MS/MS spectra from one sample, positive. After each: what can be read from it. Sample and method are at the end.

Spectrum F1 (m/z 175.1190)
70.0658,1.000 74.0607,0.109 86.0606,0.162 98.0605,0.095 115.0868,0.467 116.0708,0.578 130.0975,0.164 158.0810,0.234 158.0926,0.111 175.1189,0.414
The ion is C6H15N4O2+. (p = 1.00). RT 1.1 min.

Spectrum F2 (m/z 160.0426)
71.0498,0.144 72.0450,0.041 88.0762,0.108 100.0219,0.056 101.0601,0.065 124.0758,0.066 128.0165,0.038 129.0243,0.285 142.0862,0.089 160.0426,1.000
Main product ions: 101.0601 C5H9O2+, 100.0219 C4H6NS+, 88.0762 C4H10NO+, 71.0498 C4H7O+. The ion is C6H10NO2S+. (p = 0.97). RT 2.0 min.

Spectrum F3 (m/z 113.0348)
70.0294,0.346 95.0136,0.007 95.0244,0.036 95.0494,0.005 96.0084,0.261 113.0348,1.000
Fragments: 96.0084 C4H2NO2+, 70.0294 C3H4NO+. The ion is C4H5N2O2+. Class: Diazines. (p = 1.00). RT 1.5 min.

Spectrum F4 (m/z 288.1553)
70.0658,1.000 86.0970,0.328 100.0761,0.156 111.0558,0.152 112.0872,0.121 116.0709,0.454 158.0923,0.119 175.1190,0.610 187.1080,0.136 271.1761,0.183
Fragments: 116.0709 C5H10NO2+, 86.0970 C5H12N+, 70.0658 C4H8N+. Ion C12H22N3O5+, likely [M+H]+ of C12H21N3O5; structure open. (p = 0.95). RT 1.8 min.

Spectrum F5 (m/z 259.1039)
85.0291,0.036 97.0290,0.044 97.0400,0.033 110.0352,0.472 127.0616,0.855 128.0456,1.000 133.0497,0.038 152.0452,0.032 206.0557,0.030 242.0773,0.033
Peaks explained: 128.0456 C4H6N3O2+, 127.0616 C4H7N4O+, 110.0352 C4H4N3O+, 97.0290 C5H5O2+. [M+H]+ of Acadesine (C9H14N4O5); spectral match. NC(=O)c1ncn(C2OC(CO)C(O)C2O)c1N. RT 1.9 min.

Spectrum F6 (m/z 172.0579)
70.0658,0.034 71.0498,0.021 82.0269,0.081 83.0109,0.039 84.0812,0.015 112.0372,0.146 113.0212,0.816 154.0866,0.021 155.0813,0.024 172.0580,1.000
Assigned ions: 113.0212 C3H6NaO3+, 112.0372 C3H7NNaO2+. Ion C5H11NNaO4+, likely [M+Na]+ of C5H11NO4; structure open. (p = 0.99). RT 1.0 min.
Chance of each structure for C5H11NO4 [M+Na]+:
- 0.13 3-amino-5-(hydroxymethyl)oxolane-2,4-diol, NC1C(O)OC(CO)C1O
- 0.09 beta-lyxofuranosylamine, NC1OC(CO)C(O)C1O
- 0.05 4-amino-4-deoxy-arabinopyranose, NC1COC(O)C(O)C1O
- 0.04 2-amino-3,4,5-trihydroxypentanal, NC(C=O)C(O)C(O)CO
- 0.03 3-aminooxane-2,4,5-triol, NC1C(O)OCC(O)C1O
- 0.66 none of these

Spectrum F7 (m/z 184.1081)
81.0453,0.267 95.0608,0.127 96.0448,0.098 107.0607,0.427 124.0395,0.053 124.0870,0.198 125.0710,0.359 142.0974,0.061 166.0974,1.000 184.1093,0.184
Assigned ions: 166.0974 C8H12N3O+, 107.0607 C6H7N2+. Ion C8H14N3O2+, likely [M+H]+ of C8H13N3O2; structure open. (p = 0.98). RT 1.1 min.
Chance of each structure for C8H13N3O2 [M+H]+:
- 0.21 N-[(2S)-1-hydroxy-3-(1H-imidazol-5-yl)propan-2-yl]acetamide, CC(=O)NC(CO)Cc1c[nH]cn1 (in silico)
- 0.79 none of these

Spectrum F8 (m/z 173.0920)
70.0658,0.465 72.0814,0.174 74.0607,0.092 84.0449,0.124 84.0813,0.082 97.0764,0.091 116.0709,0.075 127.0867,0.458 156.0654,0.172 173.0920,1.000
Fragments: 127.0867 C6H11N2O+, 70.0658 C4H8N+. The ion is C7H13N2O3+. (p = 1.00). RT 1.1 min.

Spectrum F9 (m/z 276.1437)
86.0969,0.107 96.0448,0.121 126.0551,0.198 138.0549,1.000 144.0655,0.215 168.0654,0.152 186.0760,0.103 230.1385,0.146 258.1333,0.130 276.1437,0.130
The ion is C12H22NO6+. (p = 1.00). RT 2.1 min.
Chance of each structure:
- 0.18 CC(=O)NC1C(OC2CCC2)OC(CO)C(O)C1O as [M+H]+
- 0.09 CC(C)CC(NC(C=O)C(O)C(O)C(O)CO)C(=O)O as [M+H-H2O]+
- 0.73 none of these

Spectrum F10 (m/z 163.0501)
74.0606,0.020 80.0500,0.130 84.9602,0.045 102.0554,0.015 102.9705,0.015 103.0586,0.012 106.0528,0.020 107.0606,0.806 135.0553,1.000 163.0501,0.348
Assigned ions: 135.0553 C7H7N2O+, 107.0606 C6H7N2+. The ion is C8H7N2O2+. (p = 1.00). RT 1.9 min.

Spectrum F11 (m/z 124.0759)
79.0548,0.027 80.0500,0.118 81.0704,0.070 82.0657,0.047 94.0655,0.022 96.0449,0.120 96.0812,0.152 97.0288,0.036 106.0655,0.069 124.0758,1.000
Peaks explained: 106.0655 C7H8N+, 96.0812 C6H10N+, 96.0449 C5H6NO+, 82.0657 C5H8N+, 81.0704 C6H9+, 80.0500 C5H6N+. The ion is C7H10NO+. (p = 1.00). RT 1.1 min.

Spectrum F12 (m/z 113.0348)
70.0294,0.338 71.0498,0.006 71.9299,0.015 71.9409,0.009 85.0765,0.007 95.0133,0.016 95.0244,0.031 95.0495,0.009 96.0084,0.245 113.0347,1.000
The ion is C4H5N2O2+. Class: Diazines. (p = 1.00). RT 2.1 min.

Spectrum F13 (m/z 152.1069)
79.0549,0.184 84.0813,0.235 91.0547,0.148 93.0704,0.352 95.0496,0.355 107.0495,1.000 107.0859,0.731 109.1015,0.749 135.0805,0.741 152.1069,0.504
Assigned ions: 135.0805 C9H11O+, 109.1015 C8H13+, 107.0495 C7H7O+. The ion is C9H14NO+. (p = 1.00). RT 0.7 min.

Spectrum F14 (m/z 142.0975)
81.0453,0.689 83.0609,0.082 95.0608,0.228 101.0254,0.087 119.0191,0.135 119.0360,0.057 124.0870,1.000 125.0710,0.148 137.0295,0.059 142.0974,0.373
Main product ions: 125.0710 C6H9N2O+, 124.0870 C6H10N3+, 95.0608 C5H7N2+, 81.0453 C4H5N2+. Histidinol, C6H11N3O, [M+H]+, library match (level 2). SMILES NC(CO)Cc1cnc[nH]1 A positional isomer or stereoisomer could give the same spectrum. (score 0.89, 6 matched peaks). RT 0.9 min.

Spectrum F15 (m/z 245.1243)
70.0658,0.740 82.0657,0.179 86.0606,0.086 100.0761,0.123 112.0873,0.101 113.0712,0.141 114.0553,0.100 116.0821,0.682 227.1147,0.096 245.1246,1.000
Fragment formulas: 116.0821 C4H10N3O+, 113.0712 C5H9N2O+, 112.0873 C5H10N3+, 100.0761 C5H10NO+, 82.0657 C5H8N+, 70.0658 C4H8N+. The ion is C9H17N4O4+. (p = 0.99). RT 1.3 min.
Chance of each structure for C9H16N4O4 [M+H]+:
- 0.11 N=C(N)NCCC(O)C(C(=O)O)N1CCC1=O
- 0.89 none of these

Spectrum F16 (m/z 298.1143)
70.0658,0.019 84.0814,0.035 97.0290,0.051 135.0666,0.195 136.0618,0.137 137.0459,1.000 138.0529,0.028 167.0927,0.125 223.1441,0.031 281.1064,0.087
Peaks explained: 137.0459 C5H5N4O+, 136.0618 C5H6N5+, 135.0666 C6H7N4+, 97.0290 C5H5O2+. The ion is C11H16N5O5+. (p = 0.95). RT 1.8 min.

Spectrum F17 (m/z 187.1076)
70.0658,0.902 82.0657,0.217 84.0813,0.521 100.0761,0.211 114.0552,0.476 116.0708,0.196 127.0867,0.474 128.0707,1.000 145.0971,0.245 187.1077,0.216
Peaks explained: 145.0971 C6H13N2O2+, 128.0707 C6H10NO2+, 127.0867 C6H11N2O+, 114.0552 C5H8NO2+, 84.0813 C5H10N+, 70.0658 C4H8N+. The ion is C8H15N2O3+. Class: Carboxylic acids and derivatives. (p = 0.99). RT 1.2 min.

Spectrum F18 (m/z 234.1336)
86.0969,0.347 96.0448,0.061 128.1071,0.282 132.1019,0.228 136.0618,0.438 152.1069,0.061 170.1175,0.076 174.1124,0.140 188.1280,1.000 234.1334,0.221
Fragment formulas: 188.1280 C9H18NO3+, 132.1019 C6H14NO2+, 128.1071 C7H14NO+, 86.0969 C5H12N+. Ion C10H20NO5+, likely [M+H]+ of C10H19NO5; structure open. Class: Carboxylic acids and derivatives. (p = 0.95). RT 2.1 min.
Chance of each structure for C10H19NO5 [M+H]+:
- 0.16 CC(C)CC(NCC(O)CC(=O)O)C(=O)O (in silico)
- 0.11 CC(C)CC(NCCC(O)C(=O)O)C(=O)O
- 0.73 none of these

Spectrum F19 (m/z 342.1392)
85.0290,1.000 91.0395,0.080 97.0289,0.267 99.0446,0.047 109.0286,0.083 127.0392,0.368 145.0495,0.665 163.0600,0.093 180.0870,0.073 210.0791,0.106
Peaks explained: 163.0600 C6H11O5+, 145.0495 C6H9O4+, 127.0392 C6H7O3+, 109.0286 C6H5O2+, 97.0289 C5H5O2+, 85.0290 C4H5O2+. Ion C12H24NO10+, likely [M+NH4]+ of C12H20O10; structure open. (p = 0.99). RT 1.6 min.
Chance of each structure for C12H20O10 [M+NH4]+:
- 0.05 OCC1OC(OC2(CO)OC3COC2C3O)C(O)C(O)C1O
- 0.05 OCC1OC(OC2C3COC(O3)C(O)C2O)C(O)C(O)C1O
- 0.04 OCC1OC2OC3C(OC(CO)C(O)C3O)OC2C(O)C1O
- 0.86 none of these

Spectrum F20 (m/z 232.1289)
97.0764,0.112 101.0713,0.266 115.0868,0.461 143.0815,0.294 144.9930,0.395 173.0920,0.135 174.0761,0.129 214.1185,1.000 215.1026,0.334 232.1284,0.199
Assigned ions: 215.1026 C9H15N2O4+, 214.1185 C9H16N3O3+, 143.0815 C6H11N2O2+, 115.0868 C5H11N2O+. Ion C9H18N3O4+, likely [M+H]+ of C9H17N3O4; structure open. Class: Carboxylic acids and derivatives. (p = 0.97). RT 1.2 min.

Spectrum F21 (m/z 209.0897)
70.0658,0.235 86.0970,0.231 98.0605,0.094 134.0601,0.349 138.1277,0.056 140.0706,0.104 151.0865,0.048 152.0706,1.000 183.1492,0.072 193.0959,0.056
The ion is C8H14N2NaO3+. This ion alone may not settle the call. (p = 0.93). RT 2.6 min.

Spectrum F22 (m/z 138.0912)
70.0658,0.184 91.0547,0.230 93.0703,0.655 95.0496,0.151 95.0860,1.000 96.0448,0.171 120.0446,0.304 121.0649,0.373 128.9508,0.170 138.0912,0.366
Fragments: 121.0649 C8H9O+, 96.0448 C5H6NO+, 95.0860 C7H11+, 93.0703 C7H9+, 91.0547 C7H7+, 70.0658 C4H8N+. The ion is C8H12NO+. (p = 1.00). RT 0.7 min.

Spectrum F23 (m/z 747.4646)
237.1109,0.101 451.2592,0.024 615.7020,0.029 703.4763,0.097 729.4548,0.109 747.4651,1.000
Peaks explained: 729.4548 C40H66NaO10+, 703.4763 C39H68NaO9+, 237.1109 C11H18NaO4+. Nigericin, COC1CC(CC2CCC(C)C(C(C)C(=O)O)O2)OC2(OC(C)(C3CCC(C)(C4OC(C5OC(O)(CO)C(C)CC5C)CC4C)O3)CC2C)C1C or a close isomer (C40H68O11, [M+Na]+). (p = 0.92). RT 0.7 min.
Chance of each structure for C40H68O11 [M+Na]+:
- 0.22 Nigericin, COC1CC(CC2CCC(C)C(C(C)C(=O)O)O2)OC2(OC(C)(C3CCC(C)(C4OC(C5OC(O)(CO)C(C)CC5C)CC4C)O3)CC2C)C1C
- 0.10 Abierixin, COC1CC(CC(O)CCC(C)C=C(C)C(=O)O)OC2(OC(C)(C3CCC(C)(C4OC(C5OC(O)(CO)C(C)CC5C)CC4C)O3)CC2C)C1C
- 0.04 COC1CC(CC2CCC(C)C(C(C)C(=O)O)O2)OC2(OC(C)(C3CCC(C)(C4OC(C5OC(O)(O)C(C)(O)CC5C)CC4C)C3)CC2C)C1C (in silico)
- 0.64 none of these

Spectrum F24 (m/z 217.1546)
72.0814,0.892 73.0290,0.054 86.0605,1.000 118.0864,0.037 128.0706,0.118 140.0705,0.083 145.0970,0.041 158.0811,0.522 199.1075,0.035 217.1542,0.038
Assigned ions: 86.0605 C4H8NO+, 72.0814 C4H10N+. Ion C10H21N2O3+, likely [M+H]+ of C10H20N2O3; structure open. (p = 0.97). RT 2.2 min.

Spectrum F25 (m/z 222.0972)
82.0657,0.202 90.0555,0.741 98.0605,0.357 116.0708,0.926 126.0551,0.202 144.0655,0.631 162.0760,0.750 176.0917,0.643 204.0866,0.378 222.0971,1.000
Fragment formulas: 162.0760 C6H12NO4+, 116.0708 C5H10NO2+. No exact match. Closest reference: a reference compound, O=C(O)CC(NCC(O)C(O)CO)C(=O)O ([M+H]+ 238.0921), shifted by -15.9949 (-O). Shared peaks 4, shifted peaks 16. Ion C8H16NO6+, neutral C8H15NO6. The scaffold is a hypothesis. RT 1.6 min.

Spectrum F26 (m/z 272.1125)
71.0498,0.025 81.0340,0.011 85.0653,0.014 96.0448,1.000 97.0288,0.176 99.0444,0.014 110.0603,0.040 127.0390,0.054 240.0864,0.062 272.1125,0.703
Fragments: 240.0864 C11H14NO5+, 127.0390 C6H7O3+, 97.0288 C5H5O2+, 96.0448 C5H6NO+. The ion is C12H18NO6+. Class: Organooxygen compounds. (p = 0.99). RT 1.2 min.

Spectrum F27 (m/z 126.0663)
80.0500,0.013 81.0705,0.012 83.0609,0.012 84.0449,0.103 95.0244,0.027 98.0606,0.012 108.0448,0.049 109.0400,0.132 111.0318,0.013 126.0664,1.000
Main product ions: 109.0400 C5H5N2O+, 95.0244 C4H3N2O+, 84.0449 C4H6NO+. Ion C5H8N3O+, likely [M+H]+ of C5H7N3O; structure open. Class: Diazines. (p = 0.99). RT 1.8 min.
Chance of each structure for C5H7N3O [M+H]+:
- 0.17 1-Methylcytosine, Cn1ccc(N)nc1=O
- 0.10 3-Methylcytosine, Cn1c(N)ccnc1=O
- 0.10 2-amino-1-methylpyrimidin-4-one, Cn1ccc(=O)nc1N
- 0.07 2-amino-4-hydroxy-6-methylpyrimidine, Cc1cc(O)nc(N)n1
- 0.56 none of these

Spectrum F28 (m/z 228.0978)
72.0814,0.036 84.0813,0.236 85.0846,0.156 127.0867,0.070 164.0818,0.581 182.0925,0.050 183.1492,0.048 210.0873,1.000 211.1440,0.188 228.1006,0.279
Fragment formulas: 210.0873 C9H12N3O3+, 164.0818 C8H10N3O+. Ion C9H14N3O4+, likely [M+H]+ of C9H13N3O4; structure open. (p = 0.97). RT 2.0 min.

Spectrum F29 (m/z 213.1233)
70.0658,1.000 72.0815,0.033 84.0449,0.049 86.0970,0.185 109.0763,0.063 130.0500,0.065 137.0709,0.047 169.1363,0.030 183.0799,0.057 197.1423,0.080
Fragments: 130.0500 C5H8NO3+, 86.0970 C5H12N+, 70.0658 C4H8N+. Ion C10H17N2O3+, likely [M+H]+ of C10H16N2O3; structure open. (p = 0.94). RT 1.7 min.
Chance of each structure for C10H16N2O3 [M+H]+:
- 0.45 Pro-Pro, O=C(O)C1CCCN1C(=O)C1CCCN1
- 0.55 none of these

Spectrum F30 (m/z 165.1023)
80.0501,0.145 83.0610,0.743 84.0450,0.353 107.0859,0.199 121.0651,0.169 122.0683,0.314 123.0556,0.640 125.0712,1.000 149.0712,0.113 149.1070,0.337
Main product ions: 125.0712 C6H9N2O+, 83.0610 C4H7N2+. The ion is C9H13N2O+. (p = 0.98). RT 2.4 min.

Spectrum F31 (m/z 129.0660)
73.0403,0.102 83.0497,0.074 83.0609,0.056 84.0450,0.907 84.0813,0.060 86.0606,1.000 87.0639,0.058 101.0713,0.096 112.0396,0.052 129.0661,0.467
Fragments: 101.0713 C4H9N2O+, 86.0606 C4H8NO+, 84.0450 C4H6NO+, 73.0403 C2H5N2O+. The ion is C5H9N2O2+. (p = 1.00). RT 2.4 min.
Chance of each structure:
- 0.46 5,6-dihydro thymine, CC1CNC(=O)NC1=O as [M+H]+
- 0.04 2-methyl-2,5-dihydropyrazine-3,6-diol, CC1NC(=O)CNC1=O as [M+H]+
- 0.03 beta-Ureidoisobutyric acid, CC(CNC(N)=O)C(=O)O as [M+H-H2O]+
- 0.47 none of these

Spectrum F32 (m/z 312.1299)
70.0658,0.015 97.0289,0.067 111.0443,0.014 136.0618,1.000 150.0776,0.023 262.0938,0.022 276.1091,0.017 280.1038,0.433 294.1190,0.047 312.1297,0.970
Fragments: 280.1038 C11H14N5O4+, 136.0618 C5H6N5+, 97.0289 C5H5O2+. Ion C12H18N5O5+, likely [M+H]+ of C12H17N5O5; structure open. (p = 0.98). RT 2.0 min.

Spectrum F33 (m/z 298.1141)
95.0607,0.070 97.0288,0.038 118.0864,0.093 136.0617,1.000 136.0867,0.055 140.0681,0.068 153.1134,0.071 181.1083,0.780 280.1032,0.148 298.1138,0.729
The ion is C11H16N5O5+. (p = 0.97). RT 1.1 min.

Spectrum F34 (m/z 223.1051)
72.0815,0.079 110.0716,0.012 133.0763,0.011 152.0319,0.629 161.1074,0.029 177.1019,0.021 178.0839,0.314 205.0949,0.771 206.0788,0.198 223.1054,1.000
Ion C9H16N2NaO3+, likely [M+Na]+ of C9H16N2O3; structure open. Class: Carboxylic acids and derivatives. (p = 0.98). RT 2.5 min.

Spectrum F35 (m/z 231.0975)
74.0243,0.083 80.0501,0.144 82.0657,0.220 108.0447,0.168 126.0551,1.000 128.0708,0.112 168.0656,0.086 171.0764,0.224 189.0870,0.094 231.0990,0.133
Peaks explained: 171.0764 C7H11N2O3+, 126.0551 C6H8NO2+, 108.0447 C6H6NO+, 82.0657 C5H8N+. Ion C9H15N2O5+, likely [M+H]+ of C9H14N2O5; structure open. Class: Carboxylic acids and derivatives. (p = 0.86). RT 2.3 min.

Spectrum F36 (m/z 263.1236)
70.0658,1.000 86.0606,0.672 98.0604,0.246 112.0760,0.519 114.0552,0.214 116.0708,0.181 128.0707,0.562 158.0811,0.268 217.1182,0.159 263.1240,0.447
Main product ions: 128.0707 C6H10NO2+, 86.0606 C4H8NO+, 70.0658 C4H8N+. Ion C10H19N2O6+, likely [M+H]+ of C10H18N2O6; structure open. (p = 0.99). RT 1.9 min.

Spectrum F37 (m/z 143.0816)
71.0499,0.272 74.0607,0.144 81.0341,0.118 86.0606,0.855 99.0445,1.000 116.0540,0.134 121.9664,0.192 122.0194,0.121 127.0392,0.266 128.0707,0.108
Peaks explained: 99.0445 C5H7O2+, 86.0606 C4H8NO+, 71.0499 C4H7O+. The ion is C6H11N2O2+. (p = 0.97). RT 2.4 min.

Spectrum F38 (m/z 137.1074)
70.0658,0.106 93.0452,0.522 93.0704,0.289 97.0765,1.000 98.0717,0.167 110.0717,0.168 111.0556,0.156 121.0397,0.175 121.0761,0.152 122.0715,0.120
Main product ions: 97.0765 C5H9N2+, 93.0704 C7H9+, 93.0452 C5H5N2+. The ion is C8H13N2+. (p = 0.93). RT 2.3 min.

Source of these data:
Mass spectrometer: Q Exactive
Run type: medium control
Medium: MYM
Extract: methanol
Project: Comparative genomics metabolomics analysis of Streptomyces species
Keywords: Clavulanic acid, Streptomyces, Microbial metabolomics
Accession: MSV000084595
